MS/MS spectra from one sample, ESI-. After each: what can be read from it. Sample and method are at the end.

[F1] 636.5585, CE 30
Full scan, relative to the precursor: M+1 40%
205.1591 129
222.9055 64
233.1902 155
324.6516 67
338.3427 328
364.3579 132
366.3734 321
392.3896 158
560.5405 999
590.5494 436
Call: The ion is C39H74NO5-. Retention 12.6 min.
Peak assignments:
  205.1591 = C14H21O-
  233.1902 = C16H25O-
  338.3427 = C22H44NO-
  364.3579 = C24H46NO-
  366.3734 = C24H48NO-
  392.3896 = C26H50NO-
  560.5405 = C37H70NO2- (C2H4O3 lost)
  590.5494 = C38H72NO3- (CH2O2 lost)

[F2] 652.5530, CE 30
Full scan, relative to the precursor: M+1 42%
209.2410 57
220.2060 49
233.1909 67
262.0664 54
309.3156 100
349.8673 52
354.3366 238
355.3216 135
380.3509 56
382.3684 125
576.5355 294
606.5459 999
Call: The ion is C39H74NO6-. Retention 12.6 min.
Peak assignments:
  220.2060 = C15H26N-
  233.1909 = C16H25O-
  309.3156 = C21H41O-
  354.3366 = C22H44NO2-
  355.3216 = C22H43O3-
  382.3684 = C24H48NO2-
  576.5355 = C37H70NO3- (C2H4O3 lost)
  606.5459 = C38H72NO4- (CH2O2 lost)

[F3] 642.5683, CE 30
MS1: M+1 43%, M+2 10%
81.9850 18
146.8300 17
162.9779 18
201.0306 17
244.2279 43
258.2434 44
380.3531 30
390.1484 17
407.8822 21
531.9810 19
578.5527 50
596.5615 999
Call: The ion is C38H76NO6-. Retention 12.5 min.
Peak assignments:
  244.2279 = C14H30NO2-
  258.2434 = C15H32NO2-
  578.5527 = C37H72NO3- (CH2O2 + H2O lost)
  596.5615 = C37H74NO4- (CH2O2 lost)

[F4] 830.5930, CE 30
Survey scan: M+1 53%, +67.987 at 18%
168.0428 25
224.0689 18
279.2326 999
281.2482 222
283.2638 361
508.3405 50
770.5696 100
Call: phosphatidylcholine; PC 36:2; C44H84NO8P; [M+HCOO]-. Only the total of carbons and double bonds is known. Retention 12.6 min.
Peak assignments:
  279.2326 = C18H31O2-
  281.2482 = C18H33O2-
  283.2638 = C18H35O2-
  508.3405 = C25H51NO7P-
  770.5696 = C43H81NO8P- (C2H4O2 lost)

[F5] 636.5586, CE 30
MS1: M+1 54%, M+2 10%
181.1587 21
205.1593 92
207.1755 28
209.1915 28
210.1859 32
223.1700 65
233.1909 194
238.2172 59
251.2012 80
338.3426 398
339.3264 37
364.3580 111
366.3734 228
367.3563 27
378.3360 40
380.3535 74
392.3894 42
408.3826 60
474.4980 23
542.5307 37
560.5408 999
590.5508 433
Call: The ion is C39H74NO5-. Likely class: Fatty Acyls. Retention 12.5 min.
Peak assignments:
  205.1593 = C14H21O-
  223.1700 = C14H23O2-
  233.1909 = C16H25O-
  238.2172 = C15H28NO-
  251.2012 = C16H27O2-
  338.3426 = C22H44NO-
  364.3580 = C24H46NO-
  366.3734 = C24H48NO-
  378.3360 = C24H44NO2-
  380.3535 = C24H46NO2-
  392.3894 = C26H50NO-
  408.3826 = C26H50NO2-
  560.5408 = C37H70NO2- (C2H4O3 lost)
  590.5508 = C38H72NO3- (CH2O2 lost)

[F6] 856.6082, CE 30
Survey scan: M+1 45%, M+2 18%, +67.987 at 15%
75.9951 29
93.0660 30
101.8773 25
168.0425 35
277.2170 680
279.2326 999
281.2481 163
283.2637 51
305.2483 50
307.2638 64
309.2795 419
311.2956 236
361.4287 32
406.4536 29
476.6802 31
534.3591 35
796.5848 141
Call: phosphatidylcholine; PC 38:3; C46H86NO8P; [M+HCOO]-. Only the total of carbons and double bonds is known. Retention 12.5 min.
Peak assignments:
  277.2170 = C18H29O2-
  279.2326 = C18H31O2-
  281.2481 = C18H33O2-
  283.2637 = C18H35O2-
  305.2483 = C20H33O2-
  307.2638 = C20H35O2-
  309.2795 = C20H37O2-
  311.2956 = C20H39O2-
  796.5848 = C45H83NO8P- (C2H4O2 lost)

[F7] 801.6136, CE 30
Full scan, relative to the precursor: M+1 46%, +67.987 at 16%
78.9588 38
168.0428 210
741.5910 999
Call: Likely formula C43H85N2O6P ([M+HCOO]-, ion C44H86N2O8P-). Likely class: Sphingolipids. Retention 12.6 min.
Peak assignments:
  168.0428 = C4H11NO4P-
  741.5910 = C42H82N2O6P- (C2H4O2 lost)

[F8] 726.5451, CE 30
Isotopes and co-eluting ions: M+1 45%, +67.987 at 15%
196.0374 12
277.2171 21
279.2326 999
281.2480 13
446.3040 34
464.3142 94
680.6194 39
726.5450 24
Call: Likely formula C41H78NO7P ([M-H]-, ion C41H77NO7P-). Retention 12.5 min.
Peak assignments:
  279.2326 = C18H31O2-
  464.3142 = C23H47NO6P-
  726.5450 = C41H77NO7P- (precursor)

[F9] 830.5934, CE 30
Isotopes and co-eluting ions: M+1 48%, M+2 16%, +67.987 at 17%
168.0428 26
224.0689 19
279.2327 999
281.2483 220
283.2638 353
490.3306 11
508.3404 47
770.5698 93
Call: [M+HCOO]- of PC 36:2, C44H84NO8P (rule-based lipid annotation). Retention 12.5 min.
Peak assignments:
  279.2327 = C18H31O2-
  281.2483 = C18H33O2-
  283.2638 = C18H35O2-
  508.3404 = C25H51NO7P-
  770.5698 = C43H81NO8P- (C2H4O2 lost)

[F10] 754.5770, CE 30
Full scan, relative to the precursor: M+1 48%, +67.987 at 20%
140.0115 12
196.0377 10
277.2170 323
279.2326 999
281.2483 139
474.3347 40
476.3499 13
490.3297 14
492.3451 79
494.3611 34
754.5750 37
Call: The ion is C43H81NO7P-. Retention 12.4 min.
Peak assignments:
  277.2170 = C18H29O2-
  279.2326 = C18H31O2-
  281.2483 = C18H33O2-
  492.3451 = C25H51NO6P-
  754.5750 = C43H81NO7P- (precursor)

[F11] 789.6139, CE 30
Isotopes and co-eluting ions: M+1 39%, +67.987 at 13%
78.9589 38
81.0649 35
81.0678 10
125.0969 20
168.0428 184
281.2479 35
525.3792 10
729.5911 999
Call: Fragments are those of a sphingomyelin. Mass fits SM 37:1;O2, C42H85N2O6P, as [M+HCOO]-. Retention 12.6 min.
Peak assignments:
  168.0428 = C4H11NO4P-
  729.5911 = C41H82N2O6P- (C2H4O2 lost)

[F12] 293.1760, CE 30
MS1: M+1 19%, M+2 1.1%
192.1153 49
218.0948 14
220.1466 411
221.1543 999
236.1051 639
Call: Level 4: C17H25O4-. Retention 12.5 min.
Peak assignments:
  220.1466 = C14H20O2-•
  221.1543 = C14H21O2- (C3H4O2 lost)
  236.1051 = C13H16O4-•

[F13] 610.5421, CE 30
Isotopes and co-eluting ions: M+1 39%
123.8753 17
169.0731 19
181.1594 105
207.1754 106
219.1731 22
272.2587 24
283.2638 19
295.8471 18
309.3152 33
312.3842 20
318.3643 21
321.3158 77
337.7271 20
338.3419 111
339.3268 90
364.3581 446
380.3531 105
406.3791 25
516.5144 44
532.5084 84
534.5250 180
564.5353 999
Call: The ion is C37H72NO5-. Retention 12.6 min.
Peak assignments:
  181.1594 = C12H21O-
  207.1754 = C14H23O-
  321.3158 = C22H41O-
  338.3419 = C22H44NO-
  339.3268 = C22H43O2-
  364.3581 = C24H46NO-
  380.3531 = C24H46NO2-
  516.5144 = C35H66NO- (C2H6O4 lost)
  532.5084 = C35H66NO2- (C2H6O3 lost)
  534.5250 = C35H68NO2- (C2H4O3 lost)
  564.5353 = C36H70NO3- (CH2O2 lost)

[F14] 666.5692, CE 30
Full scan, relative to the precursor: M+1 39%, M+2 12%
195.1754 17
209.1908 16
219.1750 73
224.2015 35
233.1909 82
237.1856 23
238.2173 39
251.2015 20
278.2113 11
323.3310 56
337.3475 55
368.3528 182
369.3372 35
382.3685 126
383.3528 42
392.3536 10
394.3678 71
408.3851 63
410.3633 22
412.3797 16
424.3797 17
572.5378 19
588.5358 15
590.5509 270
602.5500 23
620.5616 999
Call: The ion is C40H76NO6-. Likely class: Fatty Acyls. Retention 12.5 min.
Peak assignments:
  219.1750 = C15H23O-
  233.1909 = C16H25O-
  323.3310 = C22H43O-
  337.3475 = C23H45O-
  368.3528 = C23H46NO2-
  382.3685 = C24H48NO2-
  383.3528 = C24H47O3-
  394.3678 = C25H48NO2-
  408.3851 = C26H50NO2-
  590.5509 = C38H72NO3- (C2H4O3 lost)
  620.5616 = C39H74NO4- (CH2O2 lost)

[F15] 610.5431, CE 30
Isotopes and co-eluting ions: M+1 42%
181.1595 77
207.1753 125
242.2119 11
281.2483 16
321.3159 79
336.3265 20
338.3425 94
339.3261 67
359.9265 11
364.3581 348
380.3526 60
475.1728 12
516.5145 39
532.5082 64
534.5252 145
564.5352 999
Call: The ion is C37H72NO5-. Retention 12.5 min.
Peak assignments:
  181.1595 = C12H21O-
  207.1753 = C14H23O-
  321.3159 = C22H41O-
  338.3425 = C22H44NO-
  339.3261 = C22H43O2-
  364.3581 = C24H46NO-
  380.3526 = C24H46NO2-
  532.5082 = C35H66NO2- (C2H6O3 lost)
  534.5252 = C35H68NO2- (C2H4O3 lost)
  564.5352 = C36H70NO3- (CH2O2 lost)

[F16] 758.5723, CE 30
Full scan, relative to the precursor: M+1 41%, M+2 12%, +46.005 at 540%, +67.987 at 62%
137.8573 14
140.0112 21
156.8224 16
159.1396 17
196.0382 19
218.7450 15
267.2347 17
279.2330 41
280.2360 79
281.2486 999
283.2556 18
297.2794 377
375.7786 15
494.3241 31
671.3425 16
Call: PE 18:1_19:0, C42H82NO8P, [M-H]-; phosphatidylethanolamine by its class-specific fragments. Retention 12.5 min.
Peak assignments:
  279.2330 = C18H31O2-
  281.2486 = C18H33O2-
  297.2794 = C19H37O2-

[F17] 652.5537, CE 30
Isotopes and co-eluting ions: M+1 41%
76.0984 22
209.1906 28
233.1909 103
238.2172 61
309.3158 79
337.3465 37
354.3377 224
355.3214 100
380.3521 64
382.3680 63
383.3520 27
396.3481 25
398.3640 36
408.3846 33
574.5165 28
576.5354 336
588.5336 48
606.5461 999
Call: The ion is C39H74NO6-. Retention 12.5 min.
Peak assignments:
  233.1909 = C16H25O-
  238.2172 = C15H28NO-
  309.3158 = C21H41O-
  354.3377 = C22H44NO2-
  355.3214 = C22H43O3-
  380.3521 = C24H46NO2-
  382.3680 = C24H48NO2-
  576.5354 = C37H70NO3- (C2H4O3 lost)
  588.5336 = C38H70NO3- (CH2O2 + H2O lost)
  606.5461 = C38H72NO4- (CH2O2 lost)

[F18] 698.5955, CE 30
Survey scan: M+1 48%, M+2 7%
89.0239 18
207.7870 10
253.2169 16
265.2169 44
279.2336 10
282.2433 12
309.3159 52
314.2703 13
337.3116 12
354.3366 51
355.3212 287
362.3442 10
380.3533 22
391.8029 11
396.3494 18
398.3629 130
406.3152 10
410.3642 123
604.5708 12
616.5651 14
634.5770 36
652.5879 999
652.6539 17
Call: The ion is C41H80NO7-. Likely class: Sphingolipids. Retention 12.5 min.
Peak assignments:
  265.2169 = C17H29O2-
  309.3159 = C21H41O-
  354.3366 = C22H44NO2-
  355.3212 = C22H43O3-
  398.3629 = C24H48NO3-
  410.3642 = C25H48NO3-
  652.5879 = C40H78NO5- (CH2O2 lost)

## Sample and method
Organism: Helicoverpa armigera
Mass spectrometer: Thermo Fusion Tribrid Orbitrap
Medium: artificial diet
Treatment: artificial diet (control)
Material: whole larvae
Time: early response (0.5-6 h)
Method: negative mode
Run details: sample source: Early
Dataset: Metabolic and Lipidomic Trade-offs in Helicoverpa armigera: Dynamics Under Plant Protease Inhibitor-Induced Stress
